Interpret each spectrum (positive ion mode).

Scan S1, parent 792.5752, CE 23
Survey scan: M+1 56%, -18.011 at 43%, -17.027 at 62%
> 20 % at m/z 184.0732 [C5H15NO4P+],724.5467 [C38H79NO9P+ (C4H4O lost)].
5–20 % at m/z 724.4796,665.4734 [C35H70O9P+ (C7H13NO lost)],302.8113,300.8260,607.5608,430.2862,613.3297,186.1889,187.1662.
Interpretation: [M+H]+ of PS 36:0, C42H82NO10P. Confidence 0.92. tR 388 s.

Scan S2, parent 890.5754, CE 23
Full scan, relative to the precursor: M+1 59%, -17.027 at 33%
> 20 % at m/z 613.5186 [C40H69O4+],184.0732 [C5H15NO4P+],104.1071,527.1165,449.5269,350.1981,615.6534,376.9366,233.0227.
Interpretation: The ion is C46H85NO13P+. Class: Glycerophospholipids. This ion alone may not settle the call. Confidence 0.92. tR 389 s.

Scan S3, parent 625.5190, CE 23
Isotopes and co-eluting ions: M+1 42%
> 20 % at m/z 625.5186 [C41H69O4+ (precursor)],339.2895 [C21H39O3+].
5–20 % at m/z 203.1794 [C15H23+],95.0854 [C7H11+].
≤ 5 % at m/z 203.0831,81.0698 [C6H9+],265.2523 [C18H33O+],67.0542 [C5H7+],119.0854 [C9H11+],135.1166 [C10H15+],131.0851 [C10H11+],93.0698 [C7H9+],102.1278,133.1008 [C10H13+],269.2246,109.1011 [C8H13+],105.0697 [C8H9+],121.1011 [C9H13+],91.0544 [C7H7+],79.0543 [C6H7+],393.3009 [C24H41O4+],337.2751.
Interpretation: C41H69O4+; most likely C41H70O5 as [M+H-H2O]+. No structure assigned. Class: Glycerolipids. Confidence 0.92. tR 388 s.

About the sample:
Organism or sample type: Homo sapiens
Acquired on: Thermo Orbitrap Exploris 240
Sample metadata: strain: HFF-hTERT fibroblasts; time: 48 hours post infection; material: cultured fibroblast cells; treatment: mock infection; infection status: Uninfected
Study: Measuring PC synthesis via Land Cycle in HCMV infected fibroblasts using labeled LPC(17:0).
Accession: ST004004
